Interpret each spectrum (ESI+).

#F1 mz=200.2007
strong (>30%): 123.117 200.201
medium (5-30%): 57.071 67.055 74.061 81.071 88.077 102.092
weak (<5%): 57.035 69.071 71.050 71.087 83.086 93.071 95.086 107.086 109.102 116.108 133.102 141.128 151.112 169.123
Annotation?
Likely formula C12H25NO ([M+H]+, ion C12H26NO+). RT = 621 s.
Assigned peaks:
  57.035 = C3H5O+
  57.071 = C4H9+
  67.055 = C5H7+
  69.071 = C5H9+
  71.050 = C4H7O+
  71.087 = C5H11+
  74.061 = C3H8NO+
  81.071 = C6H9+
  83.086 = C6H11+
  88.077 = C4H10NO+
  93.071 = C7H9+
  95.086 = C7H11+
  102.092 = C5H12NO+ (C7H14 lost)
  107.086 = C8H11+ (C4H15NO lost)
  109.102 = C8H13+ (C4H13NO lost)
  116.108 = C6H14NO+ (C6H12 lost)
  123.117 = C9H15+ (C3H11NO lost)
  141.128 = C9H17O+ (C3H9N lost)
  200.201 = C12H26NO+ (precursor)

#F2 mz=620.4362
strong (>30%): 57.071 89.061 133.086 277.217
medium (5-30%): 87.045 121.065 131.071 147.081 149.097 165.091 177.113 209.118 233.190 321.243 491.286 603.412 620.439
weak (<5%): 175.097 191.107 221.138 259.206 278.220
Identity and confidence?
Likely formula C32H58O10 ([M+NH4]+, ion C32H62NO10+). RT = 631 s.
Assigned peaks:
  57.071 = C4H9+
  87.045 = C4H7O2+
  89.061 = C4H9O2+
  121.065 = C8H9O+
  131.071 = C6H11O3+
  147.081 = C10H11O+
  149.097 = C10H13O+
  165.091 = C10H13O2+
  177.113 = C8H17O4+
  209.118 = C12H17O3+
  233.190 = C16H25O+
  277.217 = C18H29O2+
  321.243 = C20H33O3+
  491.286 = C24H43O10+
  603.412 = C32H59O10+ (NH3 lost)
  620.439 = C32H62NO10+ (precursor)
Candidates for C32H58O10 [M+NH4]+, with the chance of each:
  Igepal CA, CC(C)(C)CC(C)(C)c1ccc(OCCOCCOCCOCCOCCOCCOCCOCCOCCO)cc1 (48%)
  CCCCCCCCc1ccc(OCCOCCOCCOCCOCCOCCOCCOCCOCCO)cc1 (10%)
  other (42%)

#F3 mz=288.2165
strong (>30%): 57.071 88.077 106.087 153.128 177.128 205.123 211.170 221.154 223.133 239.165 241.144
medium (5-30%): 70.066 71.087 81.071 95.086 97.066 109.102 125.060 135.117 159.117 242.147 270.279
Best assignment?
The ion is C15H30NO4+. RT = 632 s.
Assigned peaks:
  57.071 = C4H9+
  71.087 = C5H11+
  81.071 = C6H9+
  95.086 = C7H11+
  97.066 = C6H9O+
  109.102 = C8H13+
  125.060 = C7H9O2+
  135.117 = C10H15+
  153.128 = C10H17O+
  159.117 = C12H15+
  177.128 = C12H17O+
  211.170 = C13H23O2+ (C2H7NO2 lost)
  221.154 = C14H21O2+ (CH9NO2 lost)
  239.165 = C14H23O3+ (CH7NO lost)

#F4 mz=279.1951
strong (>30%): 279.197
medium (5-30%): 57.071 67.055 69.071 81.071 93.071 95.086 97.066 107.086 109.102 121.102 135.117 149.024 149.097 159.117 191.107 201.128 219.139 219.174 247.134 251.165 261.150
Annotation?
The ion is C17H27O3+. RT = 627 s.
Assigned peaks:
  57.071 = C4H9+
  67.055 = C5H7+
  69.071 = C5H9+
  81.071 = C6H9+
  93.071 = C7H9+
  95.086 = C7H11+
  97.066 = C6H9O+
  107.086 = C8H11+
  109.102 = C8H13+
  135.117 = C10H15+
  149.097 = C10H13O+
  159.117 = C12H15+
  191.107 = C12H15O2+ (C5H12O lost)
  201.128 = C14H17O+ (C3H10O2 lost)
  219.139 = C14H19O2+ (C3H8O lost)
  251.165 = C15H23O3+ (C2H4 lost)
  279.197 = C17H27O3+ (precursor)

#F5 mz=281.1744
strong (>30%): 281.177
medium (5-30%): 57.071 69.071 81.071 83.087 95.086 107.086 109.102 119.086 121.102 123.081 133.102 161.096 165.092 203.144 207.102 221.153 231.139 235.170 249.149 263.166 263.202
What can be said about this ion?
The ion is C16H25O4+. RT = 627 s.
Assigned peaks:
  57.071 = C4H9+
  69.071 = C5H9+
  81.071 = C6H9+
  83.087 = C6H11+
  95.086 = C7H11+
  107.086 = C8H11+
  109.102 = C8H13+
  119.086 = C9H11+
  161.096 = C11H13O+
  165.092 = C10H13O2+
  203.144 = C14H19O+ (C2H6O3 lost)
  207.102 = C12H15O3+ (C4H10O lost)
  231.139 = C15H19O2+ (CH6O2 lost)
  235.170 = C15H23O2+ (CH2O2 lost)
  249.149 = C15H21O3+ (CH4O lost)
  263.166 = C16H23O3+ (H2O lost)
  281.177 = C16H25O4+ (precursor)

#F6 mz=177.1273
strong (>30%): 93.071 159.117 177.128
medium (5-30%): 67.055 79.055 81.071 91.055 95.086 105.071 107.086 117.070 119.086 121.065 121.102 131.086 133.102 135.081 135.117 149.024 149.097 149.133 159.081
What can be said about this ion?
The ion is C12H17O+. RT = 620 s.
Assigned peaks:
  67.055 = C5H7+
  79.055 = C6H7+ (C6H10O lost)
  81.071 = C6H9+ (C6H8O lost)
  91.055 = C7H7+ (C5H10O lost)
  93.071 = C7H9+ (C5H8O lost)
  95.086 = C7H11+ (C5H6O lost)
  105.071 = C8H9+ (C4H8O lost)
  107.086 = C8H11+ (C4H6O lost)
  117.070 = C9H9+ (C3H8O lost)
  119.086 = C9H11+ (C3H6O lost)
  121.065 = C8H9O+ (C4H8 lost)
  131.086 = C10H11+ (C2H6O lost)
  135.117 = C10H15+ (C2H2O lost)
  149.097 = C10H13O+ (C2H4 lost)
  149.133 = C11H17+ (CO lost)
  159.117 = C12H15+ (H2O lost)
  177.128 = C12H17O+ (precursor)

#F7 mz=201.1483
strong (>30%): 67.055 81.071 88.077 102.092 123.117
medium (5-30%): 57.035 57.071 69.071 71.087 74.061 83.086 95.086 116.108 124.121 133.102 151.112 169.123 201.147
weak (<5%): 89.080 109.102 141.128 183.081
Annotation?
Likely formula C11H20O3 ([M+H]+, ion C11H21O3+). RT = 622 s.
Assigned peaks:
  57.035 = C3H5O+
  57.071 = C4H9+
  67.055 = C5H7+
  69.071 = C5H9+
  71.087 = C5H11+
  81.071 = C6H9+
  83.086 = C6H11+
  95.086 = C7H11+
  109.102 = C8H13+ (C3H8O3 lost)
  123.117 = C9H15+ (C2H6O3 lost)
  141.128 = C9H17O+ (C2H4O2 lost)
  151.112 = C10H15O+ (CH6O2 lost)
  169.123 = C10H17O2+ (CH4O lost)
  201.147 = C11H21O3+ (precursor)

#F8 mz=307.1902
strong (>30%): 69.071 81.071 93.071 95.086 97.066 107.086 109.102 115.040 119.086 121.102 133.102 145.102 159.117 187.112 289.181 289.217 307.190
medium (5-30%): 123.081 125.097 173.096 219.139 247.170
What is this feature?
Unassigned. RT = 629 s

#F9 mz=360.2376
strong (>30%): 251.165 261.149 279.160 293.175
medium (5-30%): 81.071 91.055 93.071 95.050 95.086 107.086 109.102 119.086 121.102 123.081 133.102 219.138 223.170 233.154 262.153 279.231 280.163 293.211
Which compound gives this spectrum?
Likely formula C18H30O6 ([M+NH4]+, ion C18H34NO6+). RT = 631 s.
Assigned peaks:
  81.071 = C6H9+
  91.055 = C7H7+
  93.071 = C7H9+
  95.050 = C6H7O+
  95.086 = C7H11+
  107.086 = C8H11+
  109.102 = C8H13+
  119.086 = C9H11+
  223.170 = C14H23O2+
  233.154 = C15H21O2+
  251.165 = C15H23O3+
  261.149 = C16H21O3+ (C2H13NO3 lost)
  279.160 = C16H23O4+ (C2H11NO2 lost)
  293.175 = C17H25O4+ (CH9NO2 lost)

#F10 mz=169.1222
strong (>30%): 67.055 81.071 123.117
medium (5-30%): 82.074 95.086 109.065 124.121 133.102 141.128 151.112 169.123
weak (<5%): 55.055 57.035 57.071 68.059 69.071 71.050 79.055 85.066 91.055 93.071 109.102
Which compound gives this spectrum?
The ion is C10H17O2+. RT = 623 s.
Assigned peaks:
  57.071 = C4H9+
  67.055 = C5H7+
  81.071 = C6H9+ (C4H8O2 lost)
  85.066 = C5H9O+ (C5H8O lost)
  95.086 = C7H11+ (C3H6O2 lost)
  109.065 = C7H9O+ (C3H8O lost)
  109.102 = C8H13+ (C2H4O2 lost)
  123.117 = C9H15+ (CH2O2 lost)
  141.128 = C9H17O+ (CO lost)
  151.112 = C10H15O+ (H2O lost)
  169.123 = C10H17O2+ (precursor)

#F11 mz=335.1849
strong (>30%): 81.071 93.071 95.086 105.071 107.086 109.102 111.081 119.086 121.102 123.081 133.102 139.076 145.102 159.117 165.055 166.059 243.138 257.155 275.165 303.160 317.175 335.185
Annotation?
Unknown. RT = 623 s

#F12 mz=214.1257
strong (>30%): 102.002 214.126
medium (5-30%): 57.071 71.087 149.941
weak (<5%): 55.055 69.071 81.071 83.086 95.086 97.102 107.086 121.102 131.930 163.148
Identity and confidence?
Best structure, with high confidence: Octhilinone, CCCCCCCCn1sccc1=O (C11H19NOS, [M+H]+). RT = 626 s.
Assigned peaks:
  57.071 = C4H9+
  71.087 = C5H11+
  102.002 = C3H4NOS+
  214.126 = C11H20NOS+ (precursor)
Candidates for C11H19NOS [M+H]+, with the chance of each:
  Octhilinone, CCCCCCCCn1sccc1=O (94%)
  other (6%)

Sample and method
Listed for the study as a whole: Synechococcus, environmental samples
Acquired on: Q Exactive
Run details: material: marine DOM; method: Pos mode, MS2
Study: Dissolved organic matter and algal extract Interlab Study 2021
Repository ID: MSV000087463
